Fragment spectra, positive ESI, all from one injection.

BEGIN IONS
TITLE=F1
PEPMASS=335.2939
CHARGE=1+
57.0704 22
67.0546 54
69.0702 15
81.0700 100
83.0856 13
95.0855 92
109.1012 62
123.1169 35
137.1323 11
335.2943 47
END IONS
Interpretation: The ion is C22H39O2+. Class: Fatty Acyls. Estimated probability 1.00. tR 7.5 min.
Peak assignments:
- m/z 57.0704 C4H9+
- m/z 67.0546 C5H7+
- m/z 69.0702 C5H9+
- m/z 81.0700 C6H9+
- m/z 83.0856 C6H11+
- m/z 95.0855 C7H11+
- m/z 109.1012 C8H13+
- m/z 123.1169 C9H15+
- m/z 137.1323 C10H17+
- m/z 335.2943 precursor

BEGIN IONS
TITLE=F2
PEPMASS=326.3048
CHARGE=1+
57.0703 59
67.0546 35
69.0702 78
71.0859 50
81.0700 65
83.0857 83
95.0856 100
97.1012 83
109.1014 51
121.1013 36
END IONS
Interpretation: The ion is C20H40NO2+. Estimated probability 1.00. tR 7.3 min.
Peak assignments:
- m/z 57.0703 C4H9+
- m/z 67.0546 C5H7+
- m/z 69.0702 C5H9+
- m/z 71.0859 C5H11+
- m/z 81.0700 C6H9+
- m/z 83.0857 C6H11+
- m/z 95.0856 C7H11+
- m/z 97.1012 C7H13+
- m/z 109.1014 C8H13+
- m/z 121.1013 C9H13+

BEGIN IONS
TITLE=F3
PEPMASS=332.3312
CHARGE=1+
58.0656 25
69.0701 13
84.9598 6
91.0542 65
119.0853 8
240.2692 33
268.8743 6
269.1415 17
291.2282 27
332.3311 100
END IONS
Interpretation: The ion is C23H42N+. Class: Benzene and substituted derivatives. Estimated probability 1.00. tR 7.2 min.
Peak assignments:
- m/z 58.0656 C3H8N+
- m/z 69.0701 C5H9+
- m/z 91.0542 C7H7+
- m/z 119.0853 C9H11+
- m/z 240.2692 C16H34N+
- m/z 332.3311 precursor

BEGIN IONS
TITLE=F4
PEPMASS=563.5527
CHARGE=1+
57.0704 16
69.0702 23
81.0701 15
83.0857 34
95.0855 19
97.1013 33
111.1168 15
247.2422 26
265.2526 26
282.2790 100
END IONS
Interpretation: The ion is C36H71N2O2+. Class: Fatty Acyls. Estimated probability 1.00. tR 7.8 min.
Peak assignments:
- m/z 57.0704 C4H9+
- m/z 69.0702 C5H9+
- m/z 81.0701 C6H9+
- m/z 83.0857 C6H11+
- m/z 95.0855 C7H11+
- m/z 97.1013 C7H13+
- m/z 111.1168 C8H15+
- m/z 247.2422 C18H31+
- m/z 265.2526 C18H33O+
- m/z 282.2790 C18H36NO+

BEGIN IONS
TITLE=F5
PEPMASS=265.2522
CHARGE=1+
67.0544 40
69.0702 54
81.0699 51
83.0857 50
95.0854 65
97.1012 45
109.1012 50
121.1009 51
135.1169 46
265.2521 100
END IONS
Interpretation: The ion is C18H33O+. Class: Fatty Acyls. Estimated probability 1.00. tR 7.7 min.
Peak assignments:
- m/z 67.0544 C5H7+
- m/z 69.0702 C5H9+
- m/z 81.0699 C6H9+
- m/z 83.0857 C6H11+
- m/z 95.0854 C7H11+
- m/z 97.1012 C7H13+
- m/z 109.1012 C8H13+
- m/z 121.1009 C9H13+
- m/z 135.1169 C10H15+
- m/z 265.2521 precursor

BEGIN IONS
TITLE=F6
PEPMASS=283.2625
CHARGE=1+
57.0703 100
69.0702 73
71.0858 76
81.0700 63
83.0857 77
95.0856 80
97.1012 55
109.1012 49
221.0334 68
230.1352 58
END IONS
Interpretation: The ion is C18H35O2+. May be an in-source fragment. Estimated probability 0.99. tR 7.4 min.
Peak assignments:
- m/z 57.0703 C4H9+
- m/z 69.0702 C5H9+
- m/z 71.0858 C5H11+
- m/z 81.0700 C6H9+
- m/z 83.0857 C6H11+
- m/z 95.0856 C7H11+
- m/z 97.1012 C7H13+
- m/z 109.1012 C8H13+

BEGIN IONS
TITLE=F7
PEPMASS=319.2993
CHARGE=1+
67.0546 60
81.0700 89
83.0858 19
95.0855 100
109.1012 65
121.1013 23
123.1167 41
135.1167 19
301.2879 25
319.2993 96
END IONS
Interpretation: The ion is C22H39O+. Class: Fatty Acyls. Estimated probability 1.00. tR 7.9 min.
Peak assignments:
- m/z 67.0546 C5H7+
- m/z 81.0700 C6H9+
- m/z 83.0858 C6H11+
- m/z 95.0855 C7H11+
- m/z 109.1012 C8H13+
- m/z 121.1013 C9H13+
- m/z 123.1167 C9H15+
- m/z 135.1167 C10H15+
- m/z 301.2879 C22H37+
- m/z 319.2993 precursor

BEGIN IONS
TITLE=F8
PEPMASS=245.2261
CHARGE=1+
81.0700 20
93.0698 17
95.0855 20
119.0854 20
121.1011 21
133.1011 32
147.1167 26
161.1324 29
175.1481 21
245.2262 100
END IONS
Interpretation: The ion is C18H29+. Estimated probability 1.00. tR 7.3 min.
Peak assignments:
- m/z 81.0700 C6H9+
- m/z 93.0698 C7H9+
- m/z 95.0855 C7H11+
- m/z 119.0854 C9H11+
- m/z 121.1011 C9H13+
- m/z 133.1011 C10H13+
- m/z 147.1167 C11H15+
- m/z 161.1324 C12H17+
- m/z 175.1481 C13H19+
- m/z 245.2262 precursor

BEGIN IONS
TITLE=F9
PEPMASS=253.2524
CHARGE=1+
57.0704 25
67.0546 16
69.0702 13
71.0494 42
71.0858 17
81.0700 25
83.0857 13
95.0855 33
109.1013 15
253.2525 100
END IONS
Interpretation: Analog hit: stearic acid | CCCCCCCCCCCCCCCCCC(=O)O | [M+H-H2O]+ | delta -14.0157 | -CH2. Ion formula C17H33O+. The formula is firmer than the structure. tR 7.7 min.
Peak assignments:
- m/z 57.0704 C4H9+
- m/z 67.0546 C5H7+
- m/z 69.0702 C5H9+
- m/z 71.0494 C4H7O+
- m/z 71.0858 C5H11+
- m/z 81.0700 C6H9+
- m/z 83.0857 C6H11+
- m/z 95.0855 C7H11+
- m/z 109.1013 C8H13+
- m/z 253.2525 precursor

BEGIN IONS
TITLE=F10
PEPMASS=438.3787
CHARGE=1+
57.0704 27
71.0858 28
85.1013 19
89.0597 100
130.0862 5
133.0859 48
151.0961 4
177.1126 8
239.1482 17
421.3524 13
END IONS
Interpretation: Ion C23H52NO6+, likely [M+NH4]+ of C23H48O6; structure open. Class: Organooxygen compounds. Estimated probability 0.99. tR 7.6 min.
Peak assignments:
- m/z 57.0704 C4H9+
- m/z 71.0858 C5H11+
- m/z 85.1013 C6H13+
- m/z 151.0961 C6H15O4+
- m/z 239.1482 C10H23O6+
- m/z 421.3524 C23H49O6+
Possible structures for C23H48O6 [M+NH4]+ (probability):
- 2-[2-[2-[2-(2-tridecoxyethoxy)ethoxy]ethoxy]ethoxy]ethanol, CCCCCCCCCCCCCOCCOCCOCCOCCOCCO: 0.30
- something else: 0.70

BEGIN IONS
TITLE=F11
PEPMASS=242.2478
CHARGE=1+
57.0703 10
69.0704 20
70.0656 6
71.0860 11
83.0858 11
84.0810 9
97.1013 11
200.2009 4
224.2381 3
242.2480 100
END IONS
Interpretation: Ion C15H32NO+, likely [M+H]+ of C15H31NO; structure open. Estimated probability 0.89. tR 8.1 min.
Peak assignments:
- m/z 57.0703 C4H9+
- m/z 69.0704 C5H9+
- m/z 70.0656 C4H8N+
- m/z 71.0860 C5H11+
- m/z 83.0858 C6H11+
- m/z 84.0810 C5H10N+
- m/z 97.1013 C7H13+
- m/z 200.2009 C12H26NO+
- m/z 224.2381 C15H30N+
- m/z 242.2480 precursor
Possible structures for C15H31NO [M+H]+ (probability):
- octapinol, CCCC(CCC)CC1CCN(CCO)CC1: 0.09
- 3-(dodec-1-enylamino)propan-1-ol, CCCCCCCCCCC=CNCCCO: 0.04
- something else: 0.87

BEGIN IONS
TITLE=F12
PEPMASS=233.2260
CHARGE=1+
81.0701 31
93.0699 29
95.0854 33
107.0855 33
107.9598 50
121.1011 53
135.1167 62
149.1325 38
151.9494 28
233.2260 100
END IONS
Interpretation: The ion is C17H29+. Estimated probability 1.00. tR 7.4 min.
Peak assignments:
- m/z 81.0701 C6H9+
- m/z 93.0699 C7H9+
- m/z 95.0854 C7H11+
- m/z 107.0855 C8H11+
- m/z 121.1011 C9H13+
- m/z 135.1167 C10H15+
- m/z 149.1325 C11H17+
- m/z 233.2260 precursor
Possible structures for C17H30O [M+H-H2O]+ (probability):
- heptadeca-7,9,12-trien-6-ol, CCCCC=CCC=CC=CC(O)CCCCC: 0.10
- C=CCCCCCC(O)C=CC=CCCCCC (in silico): 0.04
- something else: 0.86

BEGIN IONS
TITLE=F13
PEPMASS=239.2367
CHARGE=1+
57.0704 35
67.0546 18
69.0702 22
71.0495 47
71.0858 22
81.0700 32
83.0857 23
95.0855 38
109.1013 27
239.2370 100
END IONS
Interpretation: The ion is C16H31O+. Class: Fatty Acyls. Estimated probability 1.00. tR 7.2 min.
Peak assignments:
- m/z 57.0704 C4H9+
- m/z 67.0546 C5H7+
- m/z 69.0702 C5H9+
- m/z 71.0495 C4H7O+
- m/z 71.0858 C5H11+
- m/z 81.0700 C6H9+
- m/z 83.0857 C6H11+
- m/z 95.0855 C7H11+
- m/z 109.1013 C8H13+
- m/z 239.2370 precursor

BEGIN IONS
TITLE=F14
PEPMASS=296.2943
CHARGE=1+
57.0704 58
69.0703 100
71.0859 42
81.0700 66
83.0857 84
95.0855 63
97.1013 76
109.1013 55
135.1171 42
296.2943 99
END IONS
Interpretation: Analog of FA 22:1 amide; mass difference -42.0470, -C3H6. Ion C19H38NO+, neutral C19H37NO. Most simply C3H6 fewer (shorter chain), position undetermined. tR 8.1 min.
Peak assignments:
- m/z 57.0704 C4H9+
- m/z 69.0703 C5H9+
- m/z 71.0859 C5H11+
- m/z 81.0700 C6H9+
- m/z 83.0857 C6H11+
- m/z 95.0855 C7H11+
- m/z 97.1013 C7H13+
- m/z 109.1013 C8H13+
- m/z 135.1171 C10H15+
- m/z 296.2943 precursor

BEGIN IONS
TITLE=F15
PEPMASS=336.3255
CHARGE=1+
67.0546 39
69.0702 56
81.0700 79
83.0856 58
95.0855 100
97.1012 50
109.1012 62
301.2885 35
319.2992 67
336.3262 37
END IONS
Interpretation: The ion is C22H42NO+. Estimated probability 0.99. tR 7.7 min.
Peak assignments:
- m/z 67.0546 C5H7+
- m/z 69.0702 C5H9+
- m/z 81.0700 C6H9+
- m/z 83.0856 C6H11+
- m/z 95.0855 C7H11+
- m/z 97.1012 C7H13+
- m/z 109.1012 C8H13+
- m/z 301.2885 C22H37+
- m/z 319.2992 C22H39O+
- m/z 336.3262 precursor

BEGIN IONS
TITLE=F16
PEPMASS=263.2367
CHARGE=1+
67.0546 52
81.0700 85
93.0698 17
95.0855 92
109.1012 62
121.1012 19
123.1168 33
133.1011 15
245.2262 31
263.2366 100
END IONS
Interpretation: The ion is C18H31O+. Class: Fatty Acyls. Estimated probability 1.00. tR 7.4 min.
Peak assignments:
- m/z 67.0546 C5H7+
- m/z 81.0700 C6H9+
- m/z 93.0698 C7H9+
- m/z 95.0855 C7H11+
- m/z 109.1012 C8H13+
- m/z 121.1012 C9H13+
- m/z 123.1168 C9H15+
- m/z 133.1011 C10H13+
- m/z 245.2262 C18H29+
- m/z 263.2366 precursor

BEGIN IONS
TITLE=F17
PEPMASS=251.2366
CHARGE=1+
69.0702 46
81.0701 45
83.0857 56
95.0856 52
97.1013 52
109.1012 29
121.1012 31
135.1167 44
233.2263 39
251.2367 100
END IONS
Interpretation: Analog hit: FA 18:1 | [M+H-H2O]+ | delta -14.0157 | -CH2. Ion formula C17H31O+. tR 7.4 min.
Peak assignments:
- m/z 69.0702 C5H9+
- m/z 81.0701 C6H9+
- m/z 83.0857 C6H11+
- m/z 95.0856 C7H11+
- m/z 97.1013 C7H13+
- m/z 109.1012 C8H13+
- m/z 121.1012 C9H13+
- m/z 135.1167 C10H15+
- m/z 233.2263 C17H29+
- m/z 251.2367 precursor

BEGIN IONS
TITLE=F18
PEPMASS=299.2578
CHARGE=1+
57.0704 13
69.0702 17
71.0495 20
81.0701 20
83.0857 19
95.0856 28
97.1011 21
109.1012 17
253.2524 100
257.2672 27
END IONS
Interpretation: The ion is C18H35O3+. Class: Fatty Acyls. Estimated probability 1.00. tR 7.7 min.
Peak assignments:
- m/z 57.0704 C4H9+
- m/z 69.0702 C5H9+
- m/z 71.0495 C4H7O+
- m/z 81.0701 C6H9+
- m/z 83.0857 C6H11+
- m/z 95.0856 C7H11+
- m/z 97.1011 C7H13+
- m/z 109.1012 C8H13+
- m/z 253.2524 C17H33O+

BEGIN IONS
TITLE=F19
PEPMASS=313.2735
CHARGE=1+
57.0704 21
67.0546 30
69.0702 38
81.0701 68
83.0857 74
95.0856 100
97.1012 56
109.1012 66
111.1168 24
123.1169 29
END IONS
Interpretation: Ion C19H37O3+, likely [M+H]+ of C19H36O3; structure open. Class: Fatty Acyls. Estimated probability 0.81. tR 7.3 min.
Peak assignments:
- m/z 57.0704 C4H9+
- m/z 67.0546 C5H7+
- m/z 69.0702 C5H9+
- m/z 81.0701 C6H9+
- m/z 83.0857 C6H11+
- m/z 95.0856 C7H11+
- m/z 97.1012 C7H13+
- m/z 109.1012 C8H13+
- m/z 111.1168 C8H15+
- m/z 123.1169 C9H15+

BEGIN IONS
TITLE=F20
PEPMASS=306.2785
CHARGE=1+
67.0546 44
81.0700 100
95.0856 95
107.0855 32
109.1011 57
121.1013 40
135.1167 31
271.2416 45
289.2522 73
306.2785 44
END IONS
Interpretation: The ion is C20H36NO+. Estimated probability 0.99. tR 7.7 min.
Peak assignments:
- m/z 67.0546 C5H7+
- m/z 81.0700 C6H9+
- m/z 95.0856 C7H11+
- m/z 107.0855 C8H11+
- m/z 109.1011 C8H13+
- m/z 121.1013 C9H13+
- m/z 135.1167 C10H15+
- m/z 271.2416 C20H31+
- m/z 289.2522 C20H33O+
- m/z 306.2785 precursor

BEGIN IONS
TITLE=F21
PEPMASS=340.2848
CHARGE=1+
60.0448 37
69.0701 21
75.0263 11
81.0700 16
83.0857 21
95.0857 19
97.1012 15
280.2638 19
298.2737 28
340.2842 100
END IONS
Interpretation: The ion is C20H38NO3+. Estimated probability 1.00. tR 7.3 min.
Peak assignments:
- m/z 60.0448 C2H6NO+
- m/z 69.0701 C5H9+
- m/z 81.0700 C6H9+
- m/z 83.0857 C6H11+
- m/z 95.0857 C7H11+
- m/z 97.1012 C7H13+
- m/z 280.2638 C18H34NO+
- m/z 298.2737 C18H36NO2+
- m/z 340.2842 precursor

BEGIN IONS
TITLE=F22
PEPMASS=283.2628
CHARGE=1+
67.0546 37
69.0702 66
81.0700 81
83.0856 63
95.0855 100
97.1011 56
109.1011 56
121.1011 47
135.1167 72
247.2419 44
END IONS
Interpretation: Ion C18H35O2+, likely [M+H]+ of C18H34O2; structure open. Estimated probability 0.80. tR 8.0 min.
Peak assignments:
- m/z 67.0546 C5H7+
- m/z 69.0702 C5H9+
- m/z 81.0700 C6H9+
- m/z 83.0856 C6H11+
- m/z 95.0855 C7H11+
- m/z 97.1011 C7H13+
- m/z 109.1011 C8H13+
- m/z 121.1011 C9H13+
- m/z 135.1167 C10H15+
- m/z 247.2419 C18H31+

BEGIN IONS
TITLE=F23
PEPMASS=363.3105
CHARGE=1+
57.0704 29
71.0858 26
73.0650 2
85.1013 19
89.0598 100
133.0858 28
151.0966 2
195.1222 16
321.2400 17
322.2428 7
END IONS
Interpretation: C20H42O5, [M+H]+: 3,6,9,12-Tetraoxatetracosan-1-ol or an isomer (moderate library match). CCCCCCCCCCCCOCCOCCOCCOCCO Chain isomers are possible. tR 7.2 min.
Peak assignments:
- m/z 57.0704 C4H9+
- m/z 71.0858 C5H11+
- m/z 73.0650 C4H9O+
- m/z 85.1013 C6H13+
- m/z 151.0966 C6H15O4+
- m/z 195.1222 C8H19O5+

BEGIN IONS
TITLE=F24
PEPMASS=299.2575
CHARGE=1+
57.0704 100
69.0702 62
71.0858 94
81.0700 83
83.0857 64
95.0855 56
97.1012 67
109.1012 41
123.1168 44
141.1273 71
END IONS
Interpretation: The ion is C18H35O3+. Class: Fatty Acyls. Estimated probability 1.00. tR 7.2 min.
Peak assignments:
- m/z 57.0704 C4H9+
- m/z 69.0702 C5H9+
- m/z 71.0858 C5H11+
- m/z 81.0700 C6H9+
- m/z 83.0857 C6H11+
- m/z 95.0855 C7H11+
- m/z 97.1012 C7H13+
- m/z 109.1012 C8H13+
- m/z 123.1168 C9H15+
- m/z 141.1273 C9H17O+

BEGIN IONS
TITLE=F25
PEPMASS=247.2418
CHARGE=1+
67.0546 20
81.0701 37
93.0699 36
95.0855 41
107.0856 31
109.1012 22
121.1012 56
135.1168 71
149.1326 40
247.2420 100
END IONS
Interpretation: The ion is C18H31+. Estimated probability 1.00. tR 7.8 min.
Peak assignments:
- m/z 67.0546 C5H7+
- m/z 81.0701 C6H9+
- m/z 93.0699 C7H9+
- m/z 95.0855 C7H11+
- m/z 107.0856 C8H11+
- m/z 109.1012 C8H13+
- m/z 121.1012 C9H13+
- m/z 135.1168 C10H15+
- m/z 149.1326 C11H17+
- m/z 247.2420 precursor

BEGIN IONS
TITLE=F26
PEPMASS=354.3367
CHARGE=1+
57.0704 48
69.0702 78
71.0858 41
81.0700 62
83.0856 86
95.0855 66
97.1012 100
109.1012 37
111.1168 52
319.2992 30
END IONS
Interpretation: Level 3: related to FA 22:1 amide, with +O (+15.9949 Da). So [M+H]+ of C22H43NO2. Reads as an extra oxygen (hydroxylated or oxidized form). The link is tentative. tR 7.9 min.
Peak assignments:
- m/z 57.0704 C4H9+
- m/z 69.0702 C5H9+
- m/z 71.0858 C5H11+
- m/z 81.0700 C6H9+
- m/z 83.0856 C6H11+
- m/z 95.0855 C7H11+
- m/z 97.1012 C7H13+
- m/z 109.1012 C8H13+
- m/z 111.1168 C8H15+
- m/z 319.2992 C22H39O+

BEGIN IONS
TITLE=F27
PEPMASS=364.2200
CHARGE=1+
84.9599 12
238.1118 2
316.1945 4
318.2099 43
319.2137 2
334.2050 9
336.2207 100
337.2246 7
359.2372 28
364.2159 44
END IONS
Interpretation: No annotation. tR 7.3 min.

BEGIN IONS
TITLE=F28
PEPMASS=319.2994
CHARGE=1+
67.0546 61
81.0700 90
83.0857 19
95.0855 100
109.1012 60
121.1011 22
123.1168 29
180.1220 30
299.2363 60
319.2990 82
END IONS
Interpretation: The ion is C22H39O+. Class: Fatty Acyls. Estimated probability 1.00. tR 7.3 min.
Peak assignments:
- m/z 67.0546 C5H7+
- m/z 81.0700 C6H9+
- m/z 83.0857 C6H11+
- m/z 95.0855 C7H11+
- m/z 109.1012 C8H13+
- m/z 121.1011 C9H13+
- m/z 123.1168 C9H15+
- m/z 319.2990 precursor

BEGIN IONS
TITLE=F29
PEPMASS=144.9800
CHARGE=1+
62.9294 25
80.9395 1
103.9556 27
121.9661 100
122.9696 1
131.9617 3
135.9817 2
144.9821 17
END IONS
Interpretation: Unknown. tR 7.3 min.

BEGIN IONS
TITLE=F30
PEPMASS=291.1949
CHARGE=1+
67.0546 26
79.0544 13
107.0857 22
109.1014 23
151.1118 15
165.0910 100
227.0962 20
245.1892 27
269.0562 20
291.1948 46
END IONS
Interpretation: The ion is C18H27O3+. Estimated probability 1.00. tR 7.2 min.
Peak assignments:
- m/z 67.0546 C5H7+
- m/z 79.0544 C6H7+
- m/z 107.0857 C8H11+
- m/z 109.1014 C8H13+
- m/z 151.1118 C10H15O+
- m/z 165.0910 C10H13O2+
- m/z 245.1892 C17H25O+
- m/z 291.1948 precursor

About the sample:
Source: Mus musculus
Instrument: Q Exactive
Sample: extract: methanol-water (4:1); method: C18 reverse phase, positive mode, Q Exactive; treatment: control (no sleep deprivation); health: healthy; strain: C57BL/6N; material: serum
Project: ONR Primary - plasma
